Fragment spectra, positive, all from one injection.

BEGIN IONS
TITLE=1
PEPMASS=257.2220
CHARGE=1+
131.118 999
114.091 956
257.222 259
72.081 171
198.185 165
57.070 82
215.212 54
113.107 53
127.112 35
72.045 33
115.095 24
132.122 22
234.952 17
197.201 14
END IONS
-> Ion C14H29N2O2+, likely [M+H]+ of C14H28N2O2; structure open. Likely class: Carboxylic acids and derivatives. Confidence 0.99. Elutes at 248 s.
Structure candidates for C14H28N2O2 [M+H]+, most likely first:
CCCCCCCC(=O)NCCCCNC(C)=O (in silico), p=22%
none of these, p=78%
Assigned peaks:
57.070 C4H9+
72.081 C4H10N+
113.107 C6H13N2+
114.091 C6H12NO+
131.118 C6H15N2O+
198.185 C12H24NO+
215.212 C12H27N2O+
257.222 C14H29N2O2+ (precursor)

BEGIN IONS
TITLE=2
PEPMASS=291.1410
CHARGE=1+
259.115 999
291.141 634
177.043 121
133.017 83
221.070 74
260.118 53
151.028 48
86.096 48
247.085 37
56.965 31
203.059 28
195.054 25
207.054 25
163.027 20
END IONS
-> Ion C11H24NaO7+, likely [M+Na]+ of C11H24O7; structure open. This ion alone may not settle the call. Confidence 0.91. Elutes at 44 s.
Assigned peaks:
259.115 C10H20NaO6+
291.141 C11H24NaO7+ (precursor)

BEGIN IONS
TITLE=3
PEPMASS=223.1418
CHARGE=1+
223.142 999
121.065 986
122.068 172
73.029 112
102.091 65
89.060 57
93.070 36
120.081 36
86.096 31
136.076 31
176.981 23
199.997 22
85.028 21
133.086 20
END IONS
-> Ion C10H20N2NaO2+, likely [M+Na]+ of C10H20N2O2; structure open. Likely class: Carboxylic acids and derivatives. This ion alone may not settle the call. Confidence 0.92. Elutes at 61 s.
Assigned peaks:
73.029 C3H5O2+
102.091 C5H12NO+
121.065 C8H9O+
223.142 C10H20N2NaO2+ (precursor)

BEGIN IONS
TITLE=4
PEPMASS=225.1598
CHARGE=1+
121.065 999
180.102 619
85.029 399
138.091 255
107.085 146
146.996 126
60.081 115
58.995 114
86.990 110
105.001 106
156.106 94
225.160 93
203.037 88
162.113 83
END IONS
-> Ion formula C12H21N2O2+; adduct and structure open. Confidence 0.99. Elutes at 95 s.
Structure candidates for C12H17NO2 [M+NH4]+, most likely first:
C4 0 N-Acyl Tyramine, CCCC(=O)NCCc1ccc(O)cc1, p=13%
none of these, p=87%
Assigned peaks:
60.081 C3H10N+
85.029 C4H5O2+
107.085 C8H11+
121.065 C8H9O+
138.091 C8H12NO+
180.102 C10H14NO2+
225.160 C12H21N2O2+ (precursor)

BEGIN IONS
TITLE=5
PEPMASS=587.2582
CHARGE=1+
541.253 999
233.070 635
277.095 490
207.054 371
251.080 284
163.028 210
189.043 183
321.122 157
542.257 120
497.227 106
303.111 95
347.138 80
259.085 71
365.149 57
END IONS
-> No confident match or formula. Elutes at 171 s.

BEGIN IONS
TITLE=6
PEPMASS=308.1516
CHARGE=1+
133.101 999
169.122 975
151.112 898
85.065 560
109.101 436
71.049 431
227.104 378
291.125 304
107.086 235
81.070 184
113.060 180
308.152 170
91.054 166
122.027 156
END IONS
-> Ion C13H26NO5S+, likely [M+H]+ of C13H25NO5S; structure open. Likely class: Carboxylic acids and derivatives. Confidence 0.95. Elutes at 150 s.
Assigned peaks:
71.049 C4H7O+
81.070 C6H9+
85.065 C5H9O+
91.054 C7H7+
107.086 C8H11+
109.101 C8H13+
113.060 C6H9O2+
122.027 C3H8NO2S+
151.112 C10H15O+
169.122 C10H17O2+
291.125 C13H23O5S+
308.152 C13H26NO5S+ (precursor)

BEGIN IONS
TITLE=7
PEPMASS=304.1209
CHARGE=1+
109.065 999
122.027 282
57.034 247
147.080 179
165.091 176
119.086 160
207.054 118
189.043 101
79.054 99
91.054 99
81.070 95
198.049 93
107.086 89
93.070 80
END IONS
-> Ion C13H22NO5S+, likely [M+H]+ of C13H21NO5S; structure open. Confidence 0.96. Elutes at 104 s.
Assigned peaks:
57.034 C3H5O+
79.054 C6H7+
81.070 C6H9+
91.054 C7H7+
93.070 C7H9+
107.086 C8H11+
109.065 C7H9O+
119.086 C9H11+
122.027 C3H8NO2S+
147.080 C10H11O+
165.091 C10H13O2+

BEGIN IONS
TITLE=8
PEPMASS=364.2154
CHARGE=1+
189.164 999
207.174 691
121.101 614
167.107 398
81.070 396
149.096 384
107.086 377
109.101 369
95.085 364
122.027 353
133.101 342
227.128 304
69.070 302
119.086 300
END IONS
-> Ion C17H34NO5S+, likely [M+H]+ of C17H33NO5S; structure open. Likely class: Carboxylic acids and derivatives. Confidence 0.95. Elutes at 246 s.
Assigned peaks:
69.070 C5H9+
81.070 C6H9+
95.085 C7H11+
107.086 C8H11+
109.101 C8H13+
119.086 C9H11+
121.101 C9H13+
122.027 C3H8NO2S+
149.096 C10H13O+
167.107 C10H15O2+
189.164 C14H21+
207.174 C14H23O+
227.128 C12H19O4+

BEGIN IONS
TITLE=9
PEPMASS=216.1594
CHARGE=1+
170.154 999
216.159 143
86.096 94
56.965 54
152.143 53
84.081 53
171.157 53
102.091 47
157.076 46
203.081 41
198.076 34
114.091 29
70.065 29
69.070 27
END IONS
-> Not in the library, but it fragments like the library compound (CCC(C)C(NCC(C)O)C(=O)O) offset by +26.0157 = +C2H2. That gives C11H21NO3 ([M+H]+). The link is tentative. Elutes at 40 s.
Assigned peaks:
69.070 C5H9+
70.065 C4H8N+
84.081 C5H10N+
86.096 C5H12N+
114.091 C6H12NO+
152.143 C10H18N+
170.154 C10H20NO+
216.159 C11H22NO3+ (precursor)

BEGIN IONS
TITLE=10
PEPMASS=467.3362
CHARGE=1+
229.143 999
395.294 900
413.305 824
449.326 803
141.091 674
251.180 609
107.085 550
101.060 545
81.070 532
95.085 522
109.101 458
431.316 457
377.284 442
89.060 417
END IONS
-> Ion formula C27H47O6+; adduct and structure open. Confidence 0.90. Elutes at 252 s.
Assigned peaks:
81.070 C6H9+
95.085 C7H11+
101.060 C5H9O2+
107.085 C8H11+
109.101 C8H13+
141.091 C8H13O2+
229.143 C12H21O4+
251.180 C19H23+
377.284 C27H37O+
395.294 C27H39O2+
413.305 C27H41O3+
431.316 C27H43O4+
449.326 C27H45O5+

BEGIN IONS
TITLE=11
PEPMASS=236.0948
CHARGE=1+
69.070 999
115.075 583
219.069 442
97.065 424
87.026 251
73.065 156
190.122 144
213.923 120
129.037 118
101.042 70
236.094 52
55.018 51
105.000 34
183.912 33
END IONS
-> Ion formula C9H18NO4S+; adduct and structure open. Likely class: Carboxylic acids and derivatives. Confidence 1.00. Elutes at 66 s.
Assigned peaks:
55.018 C3H3O+
69.070 C5H9+
73.065 C4H9O+
87.026 C4H7S+
97.065 C6H9O+
101.042 C5H9S+
115.075 C6H11O2+
129.037 C6H9OS+
219.069 C9H15O4S+
236.094 C9H18NO4S+ (precursor)

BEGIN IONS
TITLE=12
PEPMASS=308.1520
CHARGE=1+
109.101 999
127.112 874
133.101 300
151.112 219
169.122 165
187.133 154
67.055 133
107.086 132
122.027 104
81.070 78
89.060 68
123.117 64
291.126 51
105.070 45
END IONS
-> Ion C13H26NO5S+, likely [M+H]+ of C13H25NO5S; structure open. Confidence 0.96. Elutes at 186 s.
Assigned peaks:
67.055 C5H7+
81.070 C6H9+
89.060 C4H9O2+
105.070 C8H9+
107.086 C8H11+
109.101 C8H13+
122.027 C3H8NO2S+
123.117 C9H15+
127.112 C8H15O+
151.112 C10H15O+
169.122 C10H17O2+
187.133 C10H19O3+
291.126 C13H23O5S+

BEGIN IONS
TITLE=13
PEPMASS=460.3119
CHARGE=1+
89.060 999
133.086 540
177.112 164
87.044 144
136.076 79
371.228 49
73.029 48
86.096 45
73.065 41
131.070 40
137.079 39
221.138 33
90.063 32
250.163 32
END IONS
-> Ion C20H46NO10+, likely [M+NH4]+ of C20H42O10; structure open. Likely class: Organooxygen compounds. Confidence 0.95. Elutes at 185 s.
Structure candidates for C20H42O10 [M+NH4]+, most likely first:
OCCOCCOCCOCCOCCCCOCCOCCOCCOCCO, p=48%
PEG-10EO, CCOCCOCCOCCOCCOCCOCCOCCOCCOCCO, p=8%
none of these, p=44%
Assigned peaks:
73.029 C3H5O2+
73.065 C4H9O+
87.044 C4H7O2+
89.060 C4H9O2+
131.070 C6H11O3+
177.112 C8H17O4+
371.228 C16H35O9+

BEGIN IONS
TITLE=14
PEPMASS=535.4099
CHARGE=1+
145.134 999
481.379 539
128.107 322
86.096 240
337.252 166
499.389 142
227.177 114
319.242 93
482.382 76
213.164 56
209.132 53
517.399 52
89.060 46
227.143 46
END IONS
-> Ion C31H55N2O5+, likely [M+H]+ of C31H54N2O5; structure open. Likely class: Steroids and steroid derivatives. Confidence 0.83. Elutes at 281 s.
Structure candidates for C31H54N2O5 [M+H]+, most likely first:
N-acetyl-cadaverine-CA, CC(=O)NCCCCCNC(=O)CCC(C)C1CCC2C3C(O)CC4CC(O)CCC4(C)C3CC(O)C12C (in silico), p=10%
none of these, p=90%
Assigned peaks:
86.096 C5H12N+
128.107 C7H14NO+
145.134 C7H17N2O+
209.132 C16H17+
213.164 C16H21+
227.143 C16H19O+
481.379 C31H49N2O2+
499.389 C31H51N2O3+
517.399 C31H53N2O4+

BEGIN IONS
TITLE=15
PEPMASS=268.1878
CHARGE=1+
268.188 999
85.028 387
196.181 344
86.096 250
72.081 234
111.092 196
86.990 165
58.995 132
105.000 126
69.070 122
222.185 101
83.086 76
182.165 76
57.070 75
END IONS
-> Ion C13H27NNaO3+, likely [M+Na]+ of C13H27NO3; structure open. This ion alone may not settle the call. Confidence 0.92. Elutes at 284 s.
Assigned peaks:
57.070 C4H9+
69.070 C5H9+
72.081 C4H10N+
83.086 C6H11+
85.028 C4H5O2+
86.096 C5H12N+
268.188 C13H27NNaO3+ (precursor)

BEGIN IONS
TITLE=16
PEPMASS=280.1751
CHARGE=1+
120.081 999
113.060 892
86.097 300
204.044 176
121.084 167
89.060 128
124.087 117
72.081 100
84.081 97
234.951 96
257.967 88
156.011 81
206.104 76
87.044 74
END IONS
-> Ion formula C12H26NO6+; adduct and structure open. Confidence 0.96. Elutes at 151 s.
Assigned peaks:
87.044 C4H7O2+
89.060 C4H9O2+
113.060 C6H9O2+

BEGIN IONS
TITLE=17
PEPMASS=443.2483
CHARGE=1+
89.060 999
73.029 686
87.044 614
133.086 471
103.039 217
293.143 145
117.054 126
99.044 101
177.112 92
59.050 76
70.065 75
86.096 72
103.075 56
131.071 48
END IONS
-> Ion formula C19H39O11+; adduct and structure open. This ion alone may not settle the call. Confidence 0.93. Elutes at 177 s.
Assigned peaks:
59.050 C3H7O+
73.029 C3H5O2+
87.044 C4H7O2+
89.060 C4H9O2+
99.044 C5H7O2+
103.039 C4H7O3+
103.075 C5H11O2+
117.054 C5H9O3+
131.071 C6H11O3+
177.112 C8H17O4+

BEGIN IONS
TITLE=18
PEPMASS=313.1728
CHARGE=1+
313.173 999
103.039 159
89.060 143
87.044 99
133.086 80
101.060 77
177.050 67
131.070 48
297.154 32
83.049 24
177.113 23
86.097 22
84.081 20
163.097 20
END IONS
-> Ion formula C13H26N2NaO5+; adduct and structure open. This ion alone may not settle the call. Confidence 0.91. Elutes at 102 s.
Assigned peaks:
83.049 C5H7O+
84.081 C5H10N+
86.097 C5H12N+
87.044 C4H7O2+
89.060 C4H9O2+
101.060 C5H9O2+
103.039 C4H7O3+
131.070 C6H11O3+
163.097 C7H15O4+
177.050 C5H9N2O5+
177.113 C8H17O4+
313.173 C13H26N2NaO5+ (precursor)

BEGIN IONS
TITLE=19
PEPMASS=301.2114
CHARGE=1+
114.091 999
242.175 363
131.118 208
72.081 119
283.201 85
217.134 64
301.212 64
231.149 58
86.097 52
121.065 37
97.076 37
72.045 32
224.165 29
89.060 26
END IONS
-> Ion C15H29N2O4+, likely [M+H]+ of C15H28N2O4; structure open. Confidence 0.99. Elutes at 180 s.
Structure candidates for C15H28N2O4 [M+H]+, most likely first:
CC(=O)NCCCCNC(=O)CCCCCCCC(=O)O (in silico), p=20%
none of these, p=80%
Assigned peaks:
72.081 C4H10N+
86.097 C5H12N+
114.091 C6H12NO+
131.118 C6H15N2O+
217.134 C13H17N2O+
231.149 C14H19N2O+
242.175 C13H24NO3+
283.201 C15H27N2O3+
301.212 C15H29N2O4+ (precursor)

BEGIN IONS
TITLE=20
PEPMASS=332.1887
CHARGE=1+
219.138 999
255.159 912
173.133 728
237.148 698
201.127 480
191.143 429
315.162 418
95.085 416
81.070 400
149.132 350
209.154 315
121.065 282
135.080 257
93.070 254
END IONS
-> Ion formula C16H30NO4S+; adduct and structure open. Confidence 0.90. Elutes at 246 s.
Assigned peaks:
81.070 C6H9+
93.070 C7H9+
95.085 C7H11+
121.065 C8H9O+
135.080 C9H11O+
149.132 C11H17+
173.133 C13H17+
191.143 C13H19O+
201.127 C14H17O+
209.154 C13H21O2+
219.138 C14H19O2+
237.148 C14H21O3+
255.159 C14H23O4+
315.162 C16H27O4S+

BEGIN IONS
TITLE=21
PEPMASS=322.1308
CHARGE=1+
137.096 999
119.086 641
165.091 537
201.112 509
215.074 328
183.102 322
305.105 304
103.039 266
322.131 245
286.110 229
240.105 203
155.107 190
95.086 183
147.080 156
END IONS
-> Ion C13H24NO6S+, likely [M+H]+ of C13H23NO6S; structure open. Confidence 0.97. Elutes at 153 s.
Structure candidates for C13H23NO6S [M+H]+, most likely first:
NC(CSC(CCCCCCC(=O)O)CC(=O)O)C(=O)O (in silico), p=13%
none of these, p=87%
Assigned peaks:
95.086 C7H11+
103.039 C4H7O3+
119.086 C9H11+
137.096 C9H13O+
147.080 C10H11O+
155.107 C9H15O2+
165.091 C10H13O2+
183.102 C10H15O3+
201.112 C10H17O4+
215.074 C10H15O3S+
240.105 C12H18NO2S+
286.110 C13H20NO4S+
305.105 C13H21O6S+
322.131 C13H24NO6S+ (precursor)

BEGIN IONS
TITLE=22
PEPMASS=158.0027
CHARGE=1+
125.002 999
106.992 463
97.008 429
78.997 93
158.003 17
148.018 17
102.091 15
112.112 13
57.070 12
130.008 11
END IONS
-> Unknown. Elutes at 284 s.

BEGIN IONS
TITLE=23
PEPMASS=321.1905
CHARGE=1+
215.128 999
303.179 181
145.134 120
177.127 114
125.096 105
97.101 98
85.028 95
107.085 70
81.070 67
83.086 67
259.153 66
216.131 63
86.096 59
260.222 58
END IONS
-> Ion C15H29O7+, likely [M+H]+ of C15H28O7; structure open. Confidence 0.95. Elutes at 219 s.
Structure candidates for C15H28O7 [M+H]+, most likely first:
O=C(O)CCCCCCCC(=O)OCCOCCOCCO (in silico), p=12%
O=C(CCCCCCCC(=O)OCCOCCO)OCCO (in silico), p=8%
none of these, p=80%
Assigned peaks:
81.070 C6H9+
83.086 C6H11+
85.028 C4H5O2+
97.101 C7H13+
107.085 C8H11+
125.096 C8H13O+
177.127 C12H17O+
215.128 C11H19O4+
259.153 C13H23O5+
303.179 C15H27O6+

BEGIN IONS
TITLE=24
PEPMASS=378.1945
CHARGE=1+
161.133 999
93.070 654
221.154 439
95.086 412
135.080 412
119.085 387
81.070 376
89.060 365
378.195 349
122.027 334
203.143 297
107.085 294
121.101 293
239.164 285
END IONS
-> Ion C17H32NO6S+, likely [M+H]+ of C17H31NO6S; structure open. Likely class: Carboxylic acids and derivatives. Confidence 0.94. Elutes at 182 s.
Assigned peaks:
81.070 C6H9+
89.060 C4H9O2+
93.070 C7H9+
95.086 C7H11+
107.085 C8H11+
119.085 C9H11+
121.101 C9H13+
122.027 C3H8NO2S+
135.080 C9H11O+
161.133 C12H17+
203.143 C14H19O+
221.154 C14H21O2+
239.164 C14H23O3+
378.195 C17H32NO6S+ (precursor)

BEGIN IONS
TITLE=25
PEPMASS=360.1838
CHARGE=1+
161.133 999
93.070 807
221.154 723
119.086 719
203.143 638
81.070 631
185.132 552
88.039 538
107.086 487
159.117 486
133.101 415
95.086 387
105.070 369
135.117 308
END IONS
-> Ion C17H30NO5S+, likely [M+H]+ of C17H29NO5S; structure open. Confidence 0.90. Elutes at 205 s.
Assigned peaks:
81.070 C6H9+
88.039 C3H6NO2+
93.070 C7H9+
95.086 C7H11+
105.070 C8H9+
107.086 C8H11+
119.086 C9H11+
135.117 C10H15+
159.117 C12H15+
161.133 C12H17+
185.132 C14H17+
203.143 C14H19O+
221.154 C14H21O2+

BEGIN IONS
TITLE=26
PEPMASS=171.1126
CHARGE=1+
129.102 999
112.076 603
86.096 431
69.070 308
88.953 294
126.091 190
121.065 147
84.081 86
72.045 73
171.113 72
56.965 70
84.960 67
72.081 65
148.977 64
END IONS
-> Ion formula C8H15N2O2+; adduct and structure open. Confidence 1.00. Elutes at 158 s.
Assigned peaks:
69.070 C5H9+
72.045 C3H6NO+
72.081 C4H10N+
84.081 C5H10N+
86.096 C5H12N+
112.076 C6H10NO+
126.091 C7H12NO+
129.102 C6H13N2O+
171.113 C8H15N2O2+ (precursor)

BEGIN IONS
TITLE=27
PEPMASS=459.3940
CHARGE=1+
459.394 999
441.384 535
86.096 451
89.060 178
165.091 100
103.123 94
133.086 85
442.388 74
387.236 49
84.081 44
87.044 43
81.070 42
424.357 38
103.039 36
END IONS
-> Ion formula C29H51N2O2+; adduct and structure open. Likely class: Steroids and steroid derivatives. Confidence 0.99. Elutes at 258 s.
Assigned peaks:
81.070 C6H9+
84.081 C5H10N+
86.096 C5H12N+
87.044 C4H7O2+
103.123 C5H15N2+
165.091 C10H13O2+
424.357 C29H46NO+
441.384 C29H49N2O+
459.394 C29H51N2O2+ (precursor)

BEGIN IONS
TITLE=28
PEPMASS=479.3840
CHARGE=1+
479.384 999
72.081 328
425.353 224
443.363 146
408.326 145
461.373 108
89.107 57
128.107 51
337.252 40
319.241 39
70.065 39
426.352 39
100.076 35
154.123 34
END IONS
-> Putatively Putrescine-CA (C28H50N2O4, [M+H]+): CC(CCC(=O)NCCCCN)C1CCC2C3C(O)CC4CC(O)CCC4(C)C3CC(O)C12C. Elutes at 263 s.
Assigned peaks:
72.081 C4H10N+
89.107 C4H13N2+
100.076 C5H10NO+
128.107 C7H14NO+
154.123 C9H16NO+
408.326 C28H42NO+
425.353 C28H45N2O+
443.363 C28H47N2O2+
461.373 C28H49N2O3+
479.384 C28H51N2O4+ (precursor)

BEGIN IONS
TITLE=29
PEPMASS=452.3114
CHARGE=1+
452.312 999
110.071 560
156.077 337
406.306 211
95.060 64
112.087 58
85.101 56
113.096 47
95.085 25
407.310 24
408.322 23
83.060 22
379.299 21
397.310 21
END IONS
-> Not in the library, but it fragments like FA 18:2 amide of histidine offset by +34.0055 = +H2O2. That gives C24H41N3O5 ([M+H]+). The scaffold is a hypothesis. Elutes at 279 s.
Assigned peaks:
83.060 C4H7N2+
95.060 C5H7N2+
95.085 C7H11+
110.071 C5H8N3+
112.087 C5H10N3+
156.077 C6H10N3O2+
406.306 C23H40N3O3+
452.312 C24H42N3O5+ (precursor)

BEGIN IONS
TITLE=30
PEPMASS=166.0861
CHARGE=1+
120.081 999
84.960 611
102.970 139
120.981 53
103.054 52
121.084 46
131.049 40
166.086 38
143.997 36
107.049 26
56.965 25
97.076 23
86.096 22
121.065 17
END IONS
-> Ion C9H12NO2+, likely [M+H]+ of C9H11NO2; structure open. Confidence 0.98. Elutes at 154 s.
Structure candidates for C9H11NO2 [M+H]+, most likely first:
Phenylalanine, NC(Cc1ccccc1)C(=O)O, p=42%
none of these, p=58%
Assigned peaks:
103.054 C8H7+
120.081 C8H10N+
131.049 C9H7O+
166.086 C9H12NO2+ (precursor)

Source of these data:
Source: Homo sapiens
Instrument: Q Exactive
Study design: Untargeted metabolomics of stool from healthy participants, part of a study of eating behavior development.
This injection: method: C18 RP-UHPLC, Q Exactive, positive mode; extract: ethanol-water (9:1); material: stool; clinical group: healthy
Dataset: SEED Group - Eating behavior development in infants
